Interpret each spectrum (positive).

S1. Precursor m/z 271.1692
peak 81.071 12 (C6H9+)
peak 95.086 8 (C7H11+)
peak 99.081 6 (C6H11O+)
peak 105.070 7 (C8H9+)
peak 109.065 7 (C7H9O+)
peak 109.101 14 (C8H13+)
peak 119.086 13 (C9H11+)
peak 131.086 6 (C10H11+)
peak 133.101 9 (C10H13+)
peak 143.085 8 (C11H11+)
peak 145.101 8 (C11H13+)
peak 151.075 7 (C9H11O2+)
peak 157.101 13
peak 159.117 7 (C12H15+)
peak 161.096 6 (C11H13O+)
peak 169.101 9 (C13H13+)
peak 171.117 13 (C13H15+)
peak 173.096 9
peak 173.132 6
peak 183.117 13 (C14H15+)
peak 185.133 7 (C14H17+)
peak 187.111 11
peak 197.132 6 (C15H17+)
peak 211.113 14 (C15H15O+)
peak 211.148 20
peak 213.128 22 (C15H17O+)
peak 215.107 13 (C14H15O2+)
peak 225.129 16 (C16H17O+)
peak 225.164 17
peak 229.122 9
peak 229.159 15 (C16H21O+)
peak 238.135 7
peak 243.174 8
peak 253.122 15
peak 253.159 20 (C18H21O+)
peak 271.169 100 (precursor)
ID: Ion formula C18H23O2+; adduct and structure open. Eluted at 9.8 min.

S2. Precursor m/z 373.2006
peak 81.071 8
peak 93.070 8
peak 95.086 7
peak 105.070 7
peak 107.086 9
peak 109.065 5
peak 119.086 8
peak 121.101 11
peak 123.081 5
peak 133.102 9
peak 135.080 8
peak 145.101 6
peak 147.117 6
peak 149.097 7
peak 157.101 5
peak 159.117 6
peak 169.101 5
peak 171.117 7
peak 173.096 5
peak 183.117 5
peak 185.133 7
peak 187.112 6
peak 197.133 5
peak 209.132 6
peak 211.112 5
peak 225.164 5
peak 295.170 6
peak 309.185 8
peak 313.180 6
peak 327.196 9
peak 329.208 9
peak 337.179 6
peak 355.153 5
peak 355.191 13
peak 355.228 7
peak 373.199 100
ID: No confident match or formula. Eluted at 9.8 min.

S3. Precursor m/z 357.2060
peak 81.071 12 (C6H9+)
peak 91.055 11 (C7H7+)
peak 93.070 15 (C7H9+)
peak 95.049 11 (C6H7O+)
peak 95.086 19 (C7H11+)
peak 105.070 12 (C8H9+)
peak 107.086 18 (C8H11+)
peak 109.065 11 (C7H9O+)
peak 109.102 14 (C8H13+)
peak 119.086 15 (C9H11+)
peak 121.102 11 (C9H13+)
peak 123.081 10 (C8H11O+)
peak 131.086 10 (C10H11+)
peak 133.102 13 (C10H13+)
peak 145.101 14 (C11H13+)
peak 147.117 10 (C11H15+)
peak 149.096 9 (C10H13O+)
peak 157.101 17
peak 171.117 18 (C13H15+)
peak 183.117 12 (C14H15+)
peak 185.133 14 (C14H17+)
peak 197.133 10 (C15H17+)
peak 199.112 11 (C14H15O+)
peak 209.133 14 (C16H17+)
peak 223.148 13 (C17H19+)
peak 225.128 10 (C16H17O+)
peak 237.127 12 (C17H17O+)
peak 251.143 10
peak 265.158 12
peak 293.189 14
peak 297.149 13 (C19H21O3+)
peak 297.186 17 (C20H25O2+)
peak 311.164 12
peak 311.201 25 (C21H27O2+)
peak 339.196 43 (C22H27O3+)
peak 357.206 100 (precursor)
ID: Ion formula C22H29O4+; adduct and structure open. Eluted at 9.6 min.

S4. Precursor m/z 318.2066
peak 95.086 4 (C7H11+)
peak 119.086 5 (C9H11+)
peak 157.101 7
peak 159.117 4 (C12H15+)
peak 163.076 4 (C10H11O2+)
peak 171.117 19 (C13H15+)
peak 181.101 5
peak 185.096 8 (C13H13O+)
peak 186.104 8
peak 187.112 4 (C13H15O+)
peak 197.132 5 (C15H17+)
peak 199.112 14 (C14H15O+)
peak 227.108 6
peak 241.123 5 (C16H17O2+)
peak 241.159 10
peak 255.174 13 (C18H23O+)
peak 270.279 10
peak 272.172 5
peak 283.169 100 (C19H23O2+)
peak 300.167 4
peak 301.180 25
peak 318.211 5 (precursor)
ID: C19H28NO3+; most likely C19H24O3 as [M+NH4]+. No structure assigned. Eluted at 9.7 min.

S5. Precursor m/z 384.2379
peak 81.071 11 (C6H9+)
peak 95.086 9 (C7H11+)
peak 107.086 11 (C8H11+)
peak 109.065 7 (C7H9O+)
peak 109.102 12 (C8H13+)
peak 123.117 12 (C9H15+)
peak 125.060 6 (C7H9O2+)
peak 133.101 14 (C10H13+)
peak 137.060 14 (C8H9O2+)
peak 139.075 26 (C8H11O2+)
peak 151.076 6 (C9H11O2+)
peak 151.112 48 (C10H15O+)
peak 161.096 12 (C11H13O+)
peak 165.054 8 (C9H9O3+)
peak 167.070 35 (C9H11O3+)
peak 177.091 24 (C11H13O2+)
peak 179.071 9 (C10H11O3+)
peak 179.107 31 (C11H15O2+)
peak 191.070 8 (C11H11O3+)
peak 195.102 18 (C11H15O3+)
peak 219.101 10
peak 237.112 58 (C13H17O4+)
peak 243.175 11 (C17H23O+)
peak 247.169 10
peak 257.154 15 (C17H21O2+)
peak 271.169 15
peak 275.163 15
peak 281.153 7
peak 289.180 16 (C18H25O3+)
peak 299.164 41 (C19H23O3+)
peak 307.191 13 (C18H27O4+)
peak 317.175 100 (C19H25O4+)
peak 331.196 6
peak 335.185 74 (C19H27O5+)
peak 349.201 17
peak 367.210 13
ID: C20H34NO6+; most likely C20H30O6 as [M+NH4]+. No structure assigned. Eluted at 9.8 min.

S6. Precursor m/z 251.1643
peak 81.071 15 (C6H9+)
peak 93.071 12 (C7H9+)
peak 95.086 18 (C7H11+)
peak 105.070 14 (C8H9+)
peak 107.086 25 (C8H11+)
peak 109.065 10 (C7H9O+)
peak 109.102 19 (C8H13+)
peak 119.086 17 (C9H11+)
peak 121.102 17 (C9H13+)
peak 123.081 11 (C8H11O+)
peak 133.101 17 (C10H13+)
peak 135.081 18 (C9H11O+)
peak 135.117 15 (C10H15+)
peak 139.039 13 (C7H7O3+)
peak 145.102 19 (C11H13+)
peak 147.117 17 (C11H15+)
peak 159.117 18 (C12H15+)
peak 161.133 9 (C12H17+)
peak 163.076 10 (C10H11O2+)
peak 163.112 11 (C11H15O+)
peak 163.149 10 (C12H19+)
peak 173.133 15 (C13H17+)
peak 177.073 11
peak 177.091 11 (C11H13O2+)
peak 187.113 11 (C13H15O+)
peak 187.148 13 (C14H19+)
peak 191.107 14 (C12H15O2+)
peak 191.144 15 (C13H19O+)
peak 195.102 79 (C11H15O3+)
peak 205.123 19 (C13H17O2+)
peak 205.159 15 (C14H21O+)
peak 215.107 22
peak 215.144 11 (C15H19O+)
peak 233.116 9
peak 233.155 19 (C15H21O2+)
peak 251.165 100 (precursor)
ID: C15H23O3+; most likely C15H22O3 as [M+H]+. No structure assigned. Eluted at 9.7 min.

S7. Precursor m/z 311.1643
peak 209.118 10 (C12H17O3+)
peak 209.134 4 (C16H17+)
peak 237.128 100 (C17H17O+)
peak 251.144 6 (C18H19O+)
peak 279.138 30
peak 311.164 30 (precursor)
ID: Ion formula C20H23O3+; adduct and structure open. Eluted at 9.6 min.

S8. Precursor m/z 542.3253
peak 81.071 9 (C6H9+)
peak 83.050 5 (C5H7O+)
peak 86.097 15 (C5H12N+)
peak 91.055 5 (C7H7+)
peak 93.071 9 (C7H9+)
peak 95.050 5 (C6H7O+)
peak 95.086 9 (C7H11+)
peak 104.108 6 (C5H14NO+)
peak 105.071 8 (C8H9+)
peak 107.086 5 (C8H11+)
peak 109.102 5 (C8H13+)
peak 119.086 5 (C9H11+)
peak 121.065 12 (C8H9O+)
peak 121.102 7 (C9H13+)
peak 123.117 12 (C9H15+)
peak 125.000 5 (C2H6O4P+)
peak 131.086 7 (C10H11+)
peak 133.102 8 (C10H13+)
peak 135.081 6 (C9H11O+)
peak 137.096 5 (C9H13O+)
peak 139.075 12 (C8H11O2+)
peak 145.102 4 (C11H13+)
peak 147.081 4 (C10H11O+)
peak 147.117 5 (C11H15+)
peak 149.096 4 (C10H13O+)
peak 151.112 4 (C10H15O+)
peak 157.102 5
peak 159.117 7 (C12H15+)
peak 171.117 7 (C13H15+)
peak 179.107 4 (C11H15O2+)
peak 184.073 100 (C5H15NO4P+)
peak 187.112 5 (C13H15O+)
peak 213.127 5
peak 439.321 9
peak 457.330 8
peak 475.343 5
ID: lysophosphatidylcholine; LPC 20:5; C28H48NO7P; [M+H]+. Eluted at 9.7 min.

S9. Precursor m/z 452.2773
peak 81.071 9 (C6H9+)
peak 83.086 7 (C6H11+)
peak 93.070 6 (C7H9+)
peak 95.086 7 (C7H11+)
peak 97.102 4 (C7H13+)
peak 107.086 5 (C8H11+)
peak 109.102 5 (C8H13+)
peak 119.086 5 (C9H11+)
peak 121.102 12 (C9H13+)
peak 135.117 5 (C10H15+)
peak 155.010 8 (C3H8O5P+)
peak 237.222 4 (C16H29O+)
peak 280.263 10
peak 311.258 100 (C19H35O3+)
ID: Fragments are those of a lysophosphatidylethanolamine. Mass fits LPE 16:1, C21H42NO7P, as [M+H]+. Eluted at 9.8 min.

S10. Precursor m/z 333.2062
peak 81.070 35 (C6H9+)
peak 93.070 27 (C7H9+)
peak 95.086 49 (C7H11+)
peak 96.090 17
peak 105.070 20 (C8H9+)
peak 107.086 43 (C8H11+)
peak 109.102 37 (C8H13+)
peak 119.086 33 (C9H11+)
peak 121.102 36 (C9H13+)
peak 131.086 18 (C10H11+)
peak 133.102 31 (C10H13+)
peak 135.117 63 (C10H15+)
peak 136.120 55
peak 137.096 35 (C9H13O+)
peak 145.101 27 (C11H13+)
peak 147.117 20 (C11H15+)
peak 149.096 27 (C10H13O+)
peak 157.101 28
peak 159.117 35 (C12H15+)
peak 171.117 27 (C13H15+)
peak 173.133 28 (C13H17+)
peak 185.133 26 (C14H17+)
peak 192.183 25
peak 195.102 25 (C11H15O3+)
peak 213.127 21 (C15H17O+)
peak 241.196 26 (C18H25+)
peak 269.190 27 (C19H25O+)
peak 273.150 20 (C17H21O3+)
peak 273.185 31 (C18H25O2+)
peak 287.166 19 (C18H23O3+)
peak 287.201 56 (C19H27O2+)
peak 297.149 17
peak 297.186 33 (C20H25O2+)
peak 315.159 33
peak 315.196 100 (C20H27O3+)
peak 333.207 91 (precursor)
ID: C20H29O4+; most likely C20H28O4 as [M+H]+. No structure assigned. Eluted at 9.7 min.

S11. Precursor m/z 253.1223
peak 105.034 6 (C7H5O+)
peak 175.075 86 (C11H11O2+)
peak 207.081 11 (C15H11O+)
peak 220.088 5
peak 235.112 100 (C17H15O+)
peak 253.122 67 (precursor)
ID: Ion formula C17H17O2+; adduct and structure open. Eluted at 9.8 min.

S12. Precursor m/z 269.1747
peak 81.070 6 (C6H9+)
peak 93.070 8 (C7H9+)
peak 95.086 13 (C7H11+)
peak 107.086 10 (C8H11+)
peak 109.102 23 (C8H13+)
peak 119.086 5 (C9H11+)
peak 121.101 6 (C9H13+)
peak 125.096 6 (C8H13O+)
peak 133.102 4 (C10H13+)
peak 135.081 12 (C9H11O+)
peak 135.117 4 (C10H15+)
peak 137.096 11 (C9H13O+)
peak 139.075 13 (C8H11O2+)
peak 149.133 12 (C11H17+)
peak 151.148 12 (C11H19+)
peak 153.091 7 (C9H13O2+)
peak 167.143 6 (C11H19O+)
peak 173.133 4 (C13H17+)
peak 175.149 5 (C13H19+)
peak 185.096 5 (C13H13O+)
peak 191.143 10 (C13H19O+)
peak 193.159 9 (C13H21O+)
peak 195.138 100 (C12H19O2+)
peak 209.134 5
peak 223.149 7
peak 223.170 5 (C14H23O2+)
peak 227.143 6
peak 237.148 6
peak 251.145 6
peak 251.201 8
peak 269.177 8 (precursor)
ID: C15H25O4+; most likely C15H24O4 as [M+H]+. No structure assigned. Eluted at 9.8 min.

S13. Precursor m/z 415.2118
peak 81.071 6 (C6H9+)
peak 91.055 7 (C7H7+)
peak 93.071 8 (C7H9+)
peak 95.050 6 (C6H7O+)
peak 95.086 9 (C7H11+)
peak 105.070 8 (C8H9+)
peak 107.086 12 (C8H11+)
peak 109.065 6 (C7H9O+)
peak 119.086 100 (C9H11+)
peak 121.102 8 (C9H13+)
peak 123.081 7 (C8H11O+)
peak 133.101 8 (C10H13+)
peak 135.081 12 (C9H11O+)
peak 143.086 7 (C11H11+)
peak 145.101 9 (C11H13+)
peak 149.097 7 (C10H13O+)
peak 157.101 9
peak 159.117 8 (C12H15+)
peak 161.096 7 (C11H13O+)
peak 171.117 9 (C13H15+)
peak 173.096 5
peak 185.133 7 (C14H17+)
peak 195.118 6 (C15H15+)
peak 197.133 5 (C15H17+)
peak 211.149 6 (C16H19+)
peak 213.128 6 (C15H17O+)
peak 331.082 12
peak 337.216 5 (C23H29O2+)
peak 351.232 9
peak 355.190 5 (C22H27O4+)
peak 369.204 6
peak 369.244 5
peak 379.191 7 (C24H27O4+)
peak 397.198 6
peak 397.239 9
peak 415.211 37 (precursor)
ID: Ion formula C24H31O6+; adduct and structure open. Eluted at 9.7 min.

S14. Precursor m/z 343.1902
peak 81.071 19 (C6H9+)
peak 95.016 25
peak 95.086 23 (C7H11+)
peak 105.070 12 (C8H9+)
peak 107.086 10 (C8H11+)
peak 109.065 11 (C7H9O+)
peak 109.102 16 (C8H13+)
peak 119.086 13 (C9H11+)
peak 121.102 13 (C9H13+)
peak 123.081 12 (C8H11O+)
peak 131.086 10 (C10H11+)
peak 133.102 14 (C10H13+)
peak 143.086 11 (C11H11+)
peak 145.102 18 (C11H13+)
peak 147.117 11 (C11H15+)
peak 157.101 15
peak 159.117 14 (C12H15+)
peak 169.102 12 (C13H13+)
peak 171.117 16 (C13H15+)
peak 173.096 11
peak 183.118 12 (C14H15+)
peak 187.111 14
peak 195.117 12 (C15H15+)
peak 209.133 14 (C16H17+)
peak 223.148 11 (C17H19+)
peak 225.128 11 (C16H17O+)
peak 240.232 28
peak 251.144 10 (C18H19O+)
peak 269.154 10 (C18H21O2+)
peak 283.133 11 (C18H19O3+)
peak 283.169 22 (C19H23O2+)
peak 297.149 13 (C19H21O3+)
peak 297.185 33 (C20H25O2+)
peak 325.180 30
peak 325.253 15
peak 343.190 100 (precursor)
ID: Ion formula C21H27O4+; adduct and structure open. Eluted at 9.6 min.

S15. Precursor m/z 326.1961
peak 93.070 5 (C7H9+)
peak 95.086 5 (C7H11+)
peak 107.086 5 (C8H11+)
peak 111.081 13 (C7H11O+)
peak 119.086 8 (C9H11+)
peak 123.081 6 (C8H11O+)
peak 149.060 5 (C9H9O2+)
peak 151.039 5 (C8H7O3+)
peak 153.054 5 (C8H9O3+)
peak 165.091 100 (C10H13O2+)
peak 167.034 7 (C8H7O4+)
peak 177.055 6 (C10H9O3+)
peak 179.107 24 (C11H15O2+)
peak 207.102 41 (C12H15O3+)
peak 225.111 7
peak 291.196 5
peak 326.197 23 (precursor)
ID: Ion formula C17H28NO5+; adduct and structure open. Eluted at 9.8 min.

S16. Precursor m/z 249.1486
peak 81.070 4 (C6H9+)
peak 85.065 13 (C5H9O+)
peak 93.071 8 (C7H9+)
peak 95.086 5 (C7H11+)
peak 105.070 5 (C8H9+)
peak 107.086 7 (C8H11+)
peak 109.101 4 (C8H13+)
peak 115.039 5 (C5H7O3+)
peak 119.086 9 (C9H11+)
peak 121.101 8 (C9H13+)
peak 123.081 4 (C8H11O+)
peak 133.101 12 (C10H13+)
peak 135.080 6 (C9H11O+)
peak 135.117 8 (C10H15+)
peak 143.085 4 (C11H11+)
peak 145.101 5 (C11H13+)
peak 147.080 5 (C10H11O+)
peak 147.117 9 (C11H15+)
peak 157.101 6
peak 159.117 5 (C12H15+)
peak 161.096 7
peak 161.132 7
peak 171.117 11 (C13H15+)
peak 175.112 8 (C12H15O+)
peak 175.148 6 (C13H19+)
peak 185.132 5
peak 189.091 6
peak 189.127 29 (C13H17O+)
peak 189.163 5
peak 203.106 5
peak 203.143 14 (C14H19O+)
peak 213.127 4
peak 217.122 5 (C14H17O2+)
peak 231.137 18
peak 231.174 5
peak 249.148 100 (precursor)
ID: Ion formula C15H21O3+; adduct and structure open. Eluted at 9.8 min.

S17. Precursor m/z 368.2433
peak 95.086 30 (C7H11+)
peak 107.086 14 (C8H11+)
peak 109.102 20 (C8H13+)
peak 119.086 16 (C9H11+)
peak 121.102 17 (C9H13+)
peak 123.081 14 (C8H11O+)
peak 123.117 12 (C9H15+)
peak 133.101 26 (C10H13+)
peak 135.117 13 (C10H15+)
peak 145.102 13 (C11H13+)
peak 157.102 13
peak 159.117 14 (C12H15+)
peak 161.133 16 (C12H17+)
peak 171.117 33 (C13H15+)
peak 173.133 20 (C13H17+)
peak 185.133 18 (C14H17+)
peak 187.148 16 (C14H19+)
peak 189.128 20 (C13H17O+)
peak 205.123 19 (C13H17O2+)
peak 207.139 13 (C13H19O2+)
peak 219.139 18 (C14H19O2+)
peak 255.175 13 (C18H23O+)
peak 259.133 12
peak 269.189 12
peak 273.186 21 (C18H25O2+)
peak 287.200 25
peak 291.195 20
peak 297.186 16 (C20H25O2+)
peak 305.214 18
peak 315.195 57
peak 319.189 12
peak 333.167 15
peak 333.206 100 (C20H29O4+)
peak 351.180 15
peak 351.217 26 (C20H31O5+)
peak 353.187 15
ID: C20H34NO5+; most likely C20H30O5 as [M+NH4]+. No structure assigned. Eluted at 9.8 min.

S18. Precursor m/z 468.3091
peak 86.097 19 (C5H12N+)
peak 104.107 87 (C5H14NO+)
peak 125.000 7 (C2H6O4P+)
peak 184.074 100 (C5H15NO4P+)
peak 450.298 9 (C22H45NO6P+)
peak 468.310 20 (precursor)
ID: LPC 14:0, C22H46NO7P, [M+H]+; lysophosphatidylcholine by its class-specific fragments. Branching and the place of the chain on the backbone are not determined. Eluted at 9.7 min.

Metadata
Source given for the study: environmental samples
MS platform: Q Exactive
Preparation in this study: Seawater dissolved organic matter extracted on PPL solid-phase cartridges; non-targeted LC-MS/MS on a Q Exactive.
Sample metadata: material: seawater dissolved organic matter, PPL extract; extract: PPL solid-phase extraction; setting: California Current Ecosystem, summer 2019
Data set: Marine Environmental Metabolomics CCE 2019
